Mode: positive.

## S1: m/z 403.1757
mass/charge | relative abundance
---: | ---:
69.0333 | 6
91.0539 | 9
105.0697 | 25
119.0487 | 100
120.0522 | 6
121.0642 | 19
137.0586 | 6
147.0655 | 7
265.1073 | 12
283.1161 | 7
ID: C22H27O7+; most likely C22H26O7 as [M+H]+. No structure assigned. (p = 0.96). Retention time: 549 s.
Chance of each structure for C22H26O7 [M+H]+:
Cc1ccc(C2OC3COC(c4ccc(CO)cc4)OC3C(C(O)CO)O2)cc1 (in silico): 0.06
Cc1ccc(C2OCC3OC(c4ccc(CO)cc4)OC(C(O)CO)C3O2)cc1 (in silico): 0.04
Cc1ccc(C(=O)OCC(O)C(O)C(O)C2COC(c3ccc(C)cc3)O2)cc1 (in silico): 0.04
something else: 0.86
Annotated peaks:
283.1161 C14H19O6+
265.1073 C14H17O5+
147.0655 C6H11O4+
137.0586 C8H9O2+
121.0642 C8H9O+
119.0487 C8H7O+
105.0697 C8H9+
91.0539 C7H7+
69.0333 C4H5O+

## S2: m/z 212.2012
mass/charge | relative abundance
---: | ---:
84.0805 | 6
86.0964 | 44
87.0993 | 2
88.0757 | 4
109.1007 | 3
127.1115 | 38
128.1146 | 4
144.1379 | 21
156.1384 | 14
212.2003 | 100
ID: C13H26NO+; most likely C13H25NO as [M+H]+. No structure assigned. (p = 0.94). Retention time: 550 s.
Chance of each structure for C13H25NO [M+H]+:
C=CCCCNC(=O)CCCCCCC (in silico): 0.12
1-(2-methylpyrrolidin-1-yl)octan-1-one, CCCCCCCC(=O)N1CCCC1C: 0.04
something else: 0.84
Annotated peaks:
212.2003 precursor
156.1384 C9H18NO+ loss of C4H8
144.1379 C8H18NO+ loss of C5H8
127.1115 C8H15O+ loss of C5H11N
109.1007 C8H13+
88.0757 C4H10NO+
86.0964 C5H12N+
84.0805 C5H10N+

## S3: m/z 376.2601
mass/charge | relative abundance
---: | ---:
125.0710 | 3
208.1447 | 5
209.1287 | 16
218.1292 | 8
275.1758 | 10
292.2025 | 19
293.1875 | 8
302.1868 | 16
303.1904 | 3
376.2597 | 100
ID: Ion formula C21H34N3O3+; adduct and structure open. (p = 0.94). Retention time: 563 s.
Annotated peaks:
376.2597 precursor
293.1875 C19H23N3+•
275.1758 C16H23N2O2+
218.1292 C12H16N3O+
209.1287 C11H17N2O2+
208.1447 C11H18N3O+
125.0710 C6H9N2O+

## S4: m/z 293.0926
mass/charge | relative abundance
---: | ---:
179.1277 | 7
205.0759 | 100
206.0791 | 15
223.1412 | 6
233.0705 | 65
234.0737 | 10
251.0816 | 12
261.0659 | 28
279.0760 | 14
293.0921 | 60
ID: C17H13N2O3+; most likely C17H12N2O3 as [M+H]+. No structure assigned. (p = 0.98). Retention time: 570 s.
Chance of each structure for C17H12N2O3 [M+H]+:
Phaitanthrin e, COC(=O)c1c2ccccc2n2c(=O)c3ccccc3[nH]c12: 0.08
COC(=O)c1cc(O)c2nccc3c2c1Nc1ccccc1-3 (in silico): 0.07
COC(=O)c1cccc2c1[nH]c1c(=O)c3ccccc3[nH]c12: 0.06
methyl 1-(furan-3-yl)-9H-pyrido[3,4-b]indole-3-carboxylate, COC(=O)c1cc2c([nH]c3ccccc32)c(-c2ccoc2)n1: 0.04
something else: 0.75
Annotated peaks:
293.0921 precursor
279.0760 C16H11N2O3+ loss of CH2
261.0659 C16H9N2O2+ loss of CH4O
251.0816 C15H11N2O2+ loss of C2H2O
233.0705 C15H9N2O+ loss of C2H4O2
205.0759 C14H9N2+ loss of C3H4O3

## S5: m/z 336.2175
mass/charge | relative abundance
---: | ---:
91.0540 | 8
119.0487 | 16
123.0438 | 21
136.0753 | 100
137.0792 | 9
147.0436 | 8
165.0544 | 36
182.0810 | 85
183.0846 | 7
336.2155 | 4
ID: [M+H]+ of C10:0 N-Acyl Tyrosine (C19H29NO4); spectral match. CCCCCCCCCC(=O)NC(Cc1ccc(O)cc1)C(=O)O. Retention time: 582 s.
Annotated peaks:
336.2155 precursor
182.0810 C9H12NO3+ from *NC(Cc1ccc(O)cc1)C(=O)O
165.0544 C9H9O3+ from *C(Cc1ccc(O)cc1)C(=O)O
147.0436 C9H7O2+
136.0753 C8H10NO+ tyrosine immonium
123.0438 C7H7O2+
119.0487 C8H7O+
91.0540 C7H7+ benzyl/tropylium

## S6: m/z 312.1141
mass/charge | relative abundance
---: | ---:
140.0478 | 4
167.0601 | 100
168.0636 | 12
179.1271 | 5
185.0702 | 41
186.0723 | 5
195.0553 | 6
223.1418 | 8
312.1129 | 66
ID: C20H14N3O+; most likely C20H13N3O as [M+H]+. No structure assigned. (p = 0.99). Retention time: 596 s.
Chance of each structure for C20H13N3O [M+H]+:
(1H-Indol-3-yl)(9H-pyrido[3,4-b]indol-1-yl)methanone, O=C(c1c[nH]c2ccccc12)c1nccc2c1[nH]c1ccccc12: 0.50
Marinoquinoline F, O=C(c1c[nH]c2ccccc12)c1nc2ccccc2c2cc[nH]c12: 0.12
something else: 0.38
Annotated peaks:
312.1129 precursor
195.0553 C12H7N2O+
185.0702 C11H9N2O+
167.0601 C11H7N2+

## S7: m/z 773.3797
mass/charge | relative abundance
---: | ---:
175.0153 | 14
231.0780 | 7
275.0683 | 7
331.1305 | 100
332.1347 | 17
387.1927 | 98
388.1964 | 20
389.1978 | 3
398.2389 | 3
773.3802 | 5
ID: Unknown. Retention time: 597 s.

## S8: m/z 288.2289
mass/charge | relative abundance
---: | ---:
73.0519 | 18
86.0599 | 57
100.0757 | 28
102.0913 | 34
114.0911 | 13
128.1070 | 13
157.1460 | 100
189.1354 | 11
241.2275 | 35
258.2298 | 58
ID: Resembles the [M+H]+ spectrum of Fragin (CCCCCCCC(=O)NCC(C(C)C)[N+]([O-])=NO, m/z 274.2125); the precursor differs by +CH2. Likely C14H29N3O3, observed as [M+H]+. Most simply one more CH2 (methylated form or homolog), position undetermined. Retention time: 602 s.
Annotated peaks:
128.1070 C7H14NO+
114.0911 C6H12NO+
102.0913 C5H12NO+
100.0757 C5H10NO+
86.0599 C4H8NO+

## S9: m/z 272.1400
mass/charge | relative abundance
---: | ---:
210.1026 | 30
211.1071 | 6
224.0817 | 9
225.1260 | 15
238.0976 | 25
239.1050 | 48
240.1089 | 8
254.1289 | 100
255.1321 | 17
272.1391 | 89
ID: C15H18N3O2+; most likely C15H17N3O2 as [M+H]+. No structure assigned. (p = 0.98). Retention time: 618 s.
Annotated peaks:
272.1391 precursor
254.1289 C15H16N3O+ loss of H2O
239.1050 C14H13N3O+•
238.0976 C14H12N3O+ loss of CH6O
225.1260 C14H15N3+•
224.0817 C13H10N3O+ loss of C2H8O
210.1026 C13H12N3+ loss of C2H6O2

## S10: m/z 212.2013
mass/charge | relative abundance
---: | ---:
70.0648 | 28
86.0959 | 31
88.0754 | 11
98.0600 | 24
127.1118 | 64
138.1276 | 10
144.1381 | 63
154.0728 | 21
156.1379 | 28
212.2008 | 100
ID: Ion formula C13H26NO+; adduct and structure open. (p = 1.00). Retention time: 621 s.
Annotated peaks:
212.2008 precursor
156.1379 C9H18NO+ loss of C4H8
144.1381 C8H18NO+ loss of C5H8
138.1276 C9H16N+ loss of C4H10O
127.1118 C8H15O+ loss of C5H11N
98.0600 C5H8NO+
88.0754 C4H10NO+
86.0959 C5H12N+
70.0648 C4H8N+

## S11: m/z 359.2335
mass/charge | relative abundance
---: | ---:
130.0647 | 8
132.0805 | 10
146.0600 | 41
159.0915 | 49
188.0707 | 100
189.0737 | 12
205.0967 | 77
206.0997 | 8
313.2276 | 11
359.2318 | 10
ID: Putatively C10:0 N-Acyl Tryptophan (C21H30N2O3, [M+H]+): C(CCCCCCCC)C(=O)NC(Cc1c[nH]c2ccccc12)C(=O)O. Retention time: 663 s.
Annotated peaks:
359.2318 precursor
313.2276 C20H29N2O+ loss of CH2O2
205.0967 C11H13N2O2+ from *NC(Cc1c[nH]c2ccccc12)C(=O)O
188.0707 C11H10NO2+ from *C(Cc1c[nH]c2ccccc12)C(=O)O
159.0915 C10H11N2+ tryptophan immonium
146.0600 C9H8NO+
132.0805 C9H10N+ from *Cc1c[nH]c2ccccc12
130.0647 C9H8N+ indolylmethyl (quinolinium)

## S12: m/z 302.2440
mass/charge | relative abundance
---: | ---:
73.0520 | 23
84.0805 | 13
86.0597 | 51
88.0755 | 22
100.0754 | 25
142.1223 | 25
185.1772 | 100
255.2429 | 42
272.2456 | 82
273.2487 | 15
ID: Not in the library, but it fragments like Fragin (CCCCCCCC(=O)NCC(C(C)C)[N+]([O-])=NO) offset by +28.0313 = +C2H4. That gives C15H31N3O3 ([M+H]+). Likely change: C2H4 more (chain two carbons longer, or two methyls). Retention time: 665 s.
Annotated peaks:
142.1223 C8H16NO+
100.0754 C5H10NO+
88.0755 C4H10NO+
86.0597 C4H8NO+
84.0805 C5H10N+

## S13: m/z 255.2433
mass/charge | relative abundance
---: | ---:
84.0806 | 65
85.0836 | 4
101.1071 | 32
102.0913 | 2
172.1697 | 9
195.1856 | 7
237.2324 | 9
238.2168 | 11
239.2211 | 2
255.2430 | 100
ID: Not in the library, but it fragments like a known compound (CCCCCCCCCC(=O)NCCCCCN) offset by -2.0157 = -H2. That gives C15H30N2O ([M+H]+). Most simply two fewer hydrogens (one more ring or double bond), position undetermined. The formula is firmer than the structure. May be an in-source fragment of S12. Retention time: 668 s.
Annotated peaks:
255.2430 precursor
238.2168 C15H28NO+ loss of NH3
172.1697 C10H22NO+ loss of C5H9N
101.1071 C5H13N2+
84.0806 C5H10N+

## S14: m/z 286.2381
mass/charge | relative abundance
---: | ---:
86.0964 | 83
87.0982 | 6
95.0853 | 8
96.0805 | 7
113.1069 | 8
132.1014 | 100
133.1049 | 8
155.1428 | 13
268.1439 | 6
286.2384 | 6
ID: Ion formula C16H32NO3+; adduct and structure open. Likely class: Carboxylic acids and derivatives. (p = 1.00). Retention time: 672 s.
Annotated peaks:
286.2384 precursor
155.1428 C10H19O+
132.1014 C6H14NO2+
96.0805 C6H10N+
95.0853 C7H11+
86.0964 C5H12N+

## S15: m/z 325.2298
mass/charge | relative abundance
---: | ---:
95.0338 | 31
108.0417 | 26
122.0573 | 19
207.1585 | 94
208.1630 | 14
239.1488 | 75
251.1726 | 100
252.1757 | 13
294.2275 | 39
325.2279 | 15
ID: No confident match or formula. Retention time: 681 s.

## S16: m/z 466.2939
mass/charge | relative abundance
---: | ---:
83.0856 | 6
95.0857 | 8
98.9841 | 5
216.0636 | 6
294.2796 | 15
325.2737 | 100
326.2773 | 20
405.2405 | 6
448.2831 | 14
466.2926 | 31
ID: LPE 17:1, C22H44NO7P, [M+H]+; lysophosphatidylethanolamine by its class-specific fragments. Retention time: 683 s.
Annotated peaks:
466.2926 precursor
405.2405 C20H38O6P+ loss of C2H7NO
325.2737 C20H37O3+
294.2796 C19H36NO+
216.0636 C5H15NO6P+
98.9841 H4O4P+
95.0857 C7H11+
83.0856 C6H11+

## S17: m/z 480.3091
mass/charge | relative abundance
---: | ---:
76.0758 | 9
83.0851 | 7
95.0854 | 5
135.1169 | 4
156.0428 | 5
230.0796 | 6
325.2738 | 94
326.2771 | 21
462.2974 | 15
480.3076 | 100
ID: C23H47NO7P+; most likely C23H46NO7P as [M+H]+. No structure assigned. (p = 0.99). Retention time: 691 s.
Chance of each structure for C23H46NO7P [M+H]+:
CCCCCCCC=CCCCCCCCC(=O)OCC(O)COP(=O)(O)OCCNC (in silico): 0.15
CCCCCCC1CC1CCCCCCCC(=O)OCC(O)COP(=O)(O)OCCNC (in silico): 0.04
something else: 0.81
Annotated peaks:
480.3076 precursor
462.2974 C23H45NO6P+ loss of H2O
325.2738 C20H37O3+
135.1169 C10H15+
95.0854 C7H11+
83.0851 C6H11+
76.0758 C3H10NO+

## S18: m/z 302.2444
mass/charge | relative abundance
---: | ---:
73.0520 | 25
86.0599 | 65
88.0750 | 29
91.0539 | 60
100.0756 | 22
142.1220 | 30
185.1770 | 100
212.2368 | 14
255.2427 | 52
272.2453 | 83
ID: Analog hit: Fragin | CCCCCCCC(=O)NCC(C(C)C)[N+]([O-])=NO | [M+H]+ | delta +28.0313 | +C2H4. That gives C15H31N3O3 ([M+H]+). Reads as C2H4 more (chain two carbons longer, or two methyls). Retention time: 704 s.
Annotated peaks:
142.1220 C8H16NO+
100.0756 C5H10NO+
88.0750 C4H10NO+
86.0599 C4H8NO+

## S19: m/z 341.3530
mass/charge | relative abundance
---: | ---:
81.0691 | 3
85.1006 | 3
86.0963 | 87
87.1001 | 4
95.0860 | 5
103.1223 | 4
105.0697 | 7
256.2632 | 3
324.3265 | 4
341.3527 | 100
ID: C21H45N2O+; most likely C21H44N2O as [M+H]+. No structure assigned. (p = 0.99). Retention time: 716 s.
Chance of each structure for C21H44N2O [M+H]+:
N-(5-aminopentyl)hexadecanamide, CCCCCCCCCCCCCCCC(=O)NCCCCCN (in silico): 0.11
something else: 0.89
Annotated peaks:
341.3527 precursor
324.3265 C21H42NO+ loss of NH3
105.0697 C8H9+
103.1223 C5H15N2+
95.0860 C7H11+
86.0963 C5H12N+

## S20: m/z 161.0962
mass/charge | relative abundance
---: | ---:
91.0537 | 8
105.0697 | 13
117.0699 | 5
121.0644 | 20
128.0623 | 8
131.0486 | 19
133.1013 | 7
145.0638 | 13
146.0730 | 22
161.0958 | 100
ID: Ion formula C11H13O+; adduct and structure open. (p = 1.00). Retention time: 722 s.
Annotated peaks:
161.0958 precursor
146.0730 C10H10O+•
145.0638 C10H9O+ loss of CH4
133.1013 C10H13+ loss of CO
131.0486 C9H7O+ loss of C2H6
128.0623 C10H8+•
121.0644 C8H9O+ loss of C3H4
117.0699 C9H9+ loss of C2H4O
105.0697 C8H9+ loss of C3H4O
91.0537 C7H7+ loss of C4H6O

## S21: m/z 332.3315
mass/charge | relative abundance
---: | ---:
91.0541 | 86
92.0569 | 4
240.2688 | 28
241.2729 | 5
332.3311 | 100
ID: Benzyl-dimethyl-tetradecylammonium, CCCCCCCCCCCCCC[N+](C)(C)Cc1ccccc1 or a close isomer (C23H42N, [M]+). (p = 0.94). Retention time: 789 s.
Chance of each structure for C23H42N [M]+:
Benzyl-dimethyl-tetradecylammonium, CCCCCCCCCCCCCC[N+](C)(C)Cc1ccccc1: 0.94
something else: 0.06
Annotated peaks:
332.3311 precursor
240.2688 C16H34N+ loss of C7H8
91.0541 C7H7+

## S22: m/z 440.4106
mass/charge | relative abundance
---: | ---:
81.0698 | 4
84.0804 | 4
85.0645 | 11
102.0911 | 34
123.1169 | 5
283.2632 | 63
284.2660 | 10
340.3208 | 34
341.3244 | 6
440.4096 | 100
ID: C27H54NO3+; most likely C27H53NO3 as [M+H]+. No structure assigned. (p = 0.95). Retention time: 807 s.
Chance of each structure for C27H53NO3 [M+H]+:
CCCCCCCCCCCCCCCC(=O)OCCN1C(C)(C)CC(O)CC1(C)C (in silico): 0.20
something else: 0.80
Annotated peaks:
440.4096 precursor
340.3208 C21H42NO2+
283.2632 C18H35O2+
123.1169 C9H15+
102.0911 C5H12NO+
85.0645 C5H9O+
84.0804 C5H10N+
81.0698 C6H9+

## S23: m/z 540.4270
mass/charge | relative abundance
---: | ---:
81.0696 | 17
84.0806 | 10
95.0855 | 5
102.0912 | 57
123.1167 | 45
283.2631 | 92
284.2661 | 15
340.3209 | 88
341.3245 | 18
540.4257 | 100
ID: C31H58NO6+; most likely C31H57NO6 as [M+H]+. No structure assigned. (p = 0.95). Retention time: 827 s.
Chance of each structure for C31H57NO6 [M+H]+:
CCCCCCCCCCCCCCCC(=O)OCCN1C(C)(C)CC(OC(=O)CCC(=O)O)CC1(C)C (in silico): 0.23
something else: 0.77
Annotated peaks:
540.4257 precursor
340.3209 C21H42NO2+
283.2631 C18H35O2+
123.1167 C9H15+
102.0912 C5H12NO+
95.0855 C7H11+
84.0806 C5H10N+
81.0696 C6H9+

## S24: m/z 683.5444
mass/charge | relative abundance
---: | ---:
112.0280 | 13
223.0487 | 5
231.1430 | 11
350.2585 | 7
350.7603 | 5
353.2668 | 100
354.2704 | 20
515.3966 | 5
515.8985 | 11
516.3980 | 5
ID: Ion formula C38H76NaO8+; adduct and structure open. (p = 0.99). Retention time: 865 s.
Annotated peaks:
353.2668 C19H38NaO4+

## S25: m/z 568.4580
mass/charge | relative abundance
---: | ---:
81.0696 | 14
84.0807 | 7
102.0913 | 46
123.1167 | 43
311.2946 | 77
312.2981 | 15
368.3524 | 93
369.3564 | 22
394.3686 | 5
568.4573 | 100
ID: C33H62NO6+; most likely C33H61NO6 as [M+H]+. No structure assigned. (p = 0.96). Retention time: 917 s.
Chance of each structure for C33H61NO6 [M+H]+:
CCCCCCCCCCCCCCCCCC(=O)OCCN1C(C)(C)CC(OC(=O)CCC(=O)O)CC1(C)C (in silico): 0.22
something else: 0.78
Annotated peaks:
568.4573 precursor
394.3686 C25H48NO2+
368.3524 C23H46NO2+
311.2946 C20H39O2+
123.1167 C9H15+
102.0913 C5H12NO+
84.0807 C5H10N+
81.0696 C6H9+

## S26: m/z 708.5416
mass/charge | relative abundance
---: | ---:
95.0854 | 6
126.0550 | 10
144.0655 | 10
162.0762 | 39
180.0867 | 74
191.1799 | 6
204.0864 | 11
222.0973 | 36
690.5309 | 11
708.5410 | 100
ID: Formula C41H73NO8, ion [M+H]+. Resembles Bacteriohopanetetrol carbapseudopentose ether (CC(CCC(O)C(O)C(O)COC1C(N)C(O)C(O)C1(O)CO)C1CCC2(C)C1CCC1(C)C2CCC2C3(C)CCCC(C)(C)C3CCC21C) but not peak for peak; possibly an isomer. Retention time: 924 s.
Annotated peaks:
708.5410 precursor
690.5309 C41H72NO7+ loss of H2O
222.0973 C8H16NO6+
204.0864 C8H14NO5+
191.1799 C14H23+
180.0867 C6H14NO5+
162.0762 C6H12NO4+
144.0655 C6H10NO3+
126.0550 C6H8NO2+
95.0854 C7H11+

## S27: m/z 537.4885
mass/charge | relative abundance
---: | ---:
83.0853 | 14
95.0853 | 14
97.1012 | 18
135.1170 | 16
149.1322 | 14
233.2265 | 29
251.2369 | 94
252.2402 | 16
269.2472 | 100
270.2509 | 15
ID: Ion formula C34H65O4+; adduct and structure open. Likely class: Fatty Acyls. (p = 1.00). Retention time: 928 s.
Annotated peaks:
269.2472 C17H33O2+
251.2369 C17H31O+
233.2265 C17H29+
149.1322 C11H17+
135.1170 C10H15+
97.1012 C7H13+
95.0853 C7H11+
83.0853 C6H11+

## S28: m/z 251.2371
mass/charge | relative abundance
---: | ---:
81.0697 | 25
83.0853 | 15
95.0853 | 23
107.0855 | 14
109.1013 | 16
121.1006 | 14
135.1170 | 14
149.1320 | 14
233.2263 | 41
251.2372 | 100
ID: Ion formula C17H31O+; adduct and structure open. (p = 1.00). Retention time: 928 s.
Annotated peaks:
251.2372 precursor
233.2263 C17H29+ loss of H2O
149.1320 C11H17+
135.1170 C10H15+
121.1006 C9H13+
109.1013 C8H13+
107.0855 C8H11+
95.0853 C7H11+
83.0853 C6H11+
81.0697 C6H9+

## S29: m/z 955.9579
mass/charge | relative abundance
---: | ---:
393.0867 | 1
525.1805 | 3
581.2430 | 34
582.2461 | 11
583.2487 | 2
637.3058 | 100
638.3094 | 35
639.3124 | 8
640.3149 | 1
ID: Not annotated. Retention time: 942 s.

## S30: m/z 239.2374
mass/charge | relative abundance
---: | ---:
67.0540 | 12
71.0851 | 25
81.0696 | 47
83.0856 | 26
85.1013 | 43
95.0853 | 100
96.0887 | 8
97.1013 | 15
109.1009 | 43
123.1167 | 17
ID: Ion formula C16H31O+; adduct and structure open. Likely class: Fatty Acyls. (p = 1.00). Retention time: 947 s.
Annotated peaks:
123.1167 C9H15+
109.1009 C8H13+
97.1013 C7H13+
95.0853 C7H11+
85.1013 C6H13+
83.0856 C6H11+
81.0696 C6H9+
71.0851 C5H11+
67.0540 C5H7+

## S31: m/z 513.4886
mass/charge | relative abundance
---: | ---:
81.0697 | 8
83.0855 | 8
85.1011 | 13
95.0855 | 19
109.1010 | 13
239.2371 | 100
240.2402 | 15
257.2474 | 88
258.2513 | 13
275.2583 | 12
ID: Ion formula C32H65O4+; adduct and structure open. (p = 1.00). Retention time: 947 s.
Annotated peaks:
275.2583 C16H35O3+
257.2474 C16H33O2+
239.2371 C16H31O+
109.1010 C8H13+
95.0855 C7H11+
85.1011 C6H13+
83.0855 C6H11+
81.0697 C6H9+

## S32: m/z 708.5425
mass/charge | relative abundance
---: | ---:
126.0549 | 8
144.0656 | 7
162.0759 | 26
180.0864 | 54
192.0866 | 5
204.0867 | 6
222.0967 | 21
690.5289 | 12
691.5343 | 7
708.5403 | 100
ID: [M+H]+ of Bacteriohopanetetrol carbapseudopentose ether (C41H73NO8); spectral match. CC(CCC(O)C(O)C(O)COC1C(N)C(O)C(O)C1(O)CO)C1CCC2(C)C1CCC1(C)C2CCC2C3(C)CCCC(C)(C)C3CCC21C. Retention time: 949 s.
Annotated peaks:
708.5403 precursor
690.5289 C41H72NO7+ loss of H2O
222.0967 C8H16NO6+ from *C(O)COC1C(N)C(O)C(O)C1(O)CO
204.0867 C8H14NO5+
180.0864 C6H14NO5+ from *OC1C(N)C(O)C(O)C1(O)CO
162.0759 C6H12NO4+ from *C1C(N)C(O)C(O)C1(O)CO
144.0656 C6H10NO3+
126.0549 C6H8NO2+

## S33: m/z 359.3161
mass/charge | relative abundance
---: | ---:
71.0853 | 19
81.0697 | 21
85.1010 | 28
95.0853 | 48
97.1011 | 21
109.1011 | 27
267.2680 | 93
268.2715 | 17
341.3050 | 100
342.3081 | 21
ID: Tentative: MG 18:0 (C21H42O4, [M+H]+). Retention time: 972 s.
Annotated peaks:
341.3050 C21H41O3+ loss of H2O
267.2680 C18H35O+ loss of C3H8O3
109.1011 C8H13+
97.1011 C7H13+
95.0853 C7H11+
85.1010 C6H13+
81.0697 C6H9+
71.0853 C5H11+

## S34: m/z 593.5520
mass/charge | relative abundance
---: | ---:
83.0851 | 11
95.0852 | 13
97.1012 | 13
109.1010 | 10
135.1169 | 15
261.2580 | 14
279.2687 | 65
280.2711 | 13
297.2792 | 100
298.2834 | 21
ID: Ion formula C38H73O4+; adduct and structure open. (p = 0.98). Retention time: 1017 s.
Annotated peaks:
297.2792 C19H37O2+
279.2687 C19H35O+
261.2580 C19H33+
135.1169 C10H15+
109.1010 C8H13+
97.1012 C7H13+
95.0852 C7H11+
83.0851 C6H11+

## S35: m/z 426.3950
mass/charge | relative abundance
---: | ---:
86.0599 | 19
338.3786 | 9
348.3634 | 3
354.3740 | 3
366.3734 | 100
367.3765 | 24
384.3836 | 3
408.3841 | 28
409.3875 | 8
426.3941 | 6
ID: C26H52NO3+; most likely C26H51NO3 as [M+H]+. No structure assigned. (p = 0.86). Retention time: 1112 s.
Chance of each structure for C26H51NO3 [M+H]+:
CCCCCCCCCCCCCCCCCCCCCC(=O)C(CO)NC(C)=O (in silico): 0.12
something else: 0.88
Annotated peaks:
426.3941 precursor
408.3841 C26H50NO2+ loss of H2O
366.3734 C24H48NO+ loss of C2H4O2
338.3786 C23H48N+ loss of C3H4O3
86.0599 C4H8NO+

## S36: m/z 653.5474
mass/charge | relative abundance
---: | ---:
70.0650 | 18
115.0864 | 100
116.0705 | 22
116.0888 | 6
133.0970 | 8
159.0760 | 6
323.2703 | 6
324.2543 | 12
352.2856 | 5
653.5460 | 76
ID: C38H73N2O6+; most likely C38H72N2O6 as [M+H]+. No structure assigned. Likely class: Carboxylic acids and derivatives. (p = 0.99). Retention time: 1119 s.
Chance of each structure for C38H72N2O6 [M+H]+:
CCCCCCCCCCCC(CC(=O)NC(CCCN)C(=O)O)OC(=O)CC(O)CCCCCCCC1CC1CCCCCC (in silico): 0.10
CCCCCCCCCCCC(CC(=O)NC(CCCN)C(=O)O)OC(=O)C(O)CCCCCCCCC1CC1CCCCCC (in silico): 0.05
something else: 0.85
Annotated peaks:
653.5460 precursor
159.0760 C6H11N2O3+
133.0970 C5H13N2O2+
116.0705 C5H10NO2+
115.0864 C5H11N2O+
70.0650 C4H8N+

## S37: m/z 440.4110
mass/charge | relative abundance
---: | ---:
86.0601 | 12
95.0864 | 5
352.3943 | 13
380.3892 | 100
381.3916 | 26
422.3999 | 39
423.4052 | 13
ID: Ion formula C27H54NO3+; adduct and structure open. (p = 0.95). Retention time: 1147 s.
Annotated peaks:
422.3999 C27H52NO2+ loss of H2O
380.3892 C25H50NO+ loss of C2H4O2
352.3943 C24H50N+ loss of C3H4O3
86.0601 C4H8NO+

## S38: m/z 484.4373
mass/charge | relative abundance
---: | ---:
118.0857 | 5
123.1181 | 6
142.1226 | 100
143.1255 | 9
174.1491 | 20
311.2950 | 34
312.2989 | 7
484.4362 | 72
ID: Tentative composition C29H58NO4+. (p = 0.82). Retention time: 1175 s.
Annotated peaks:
484.4362 precursor
311.2950 C20H39O2+
174.1491 C9H20NO2+
142.1226 C8H16NO+
118.0857 C5H12NO2+

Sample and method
Species: Burkholderia
Instrument: impact
Sample: genotype: wild type; strain: Burkholderia cenocepacia K56-2; extract: ethyl acetate; medium: LB
Project: Burkholderia trimethoprim LB
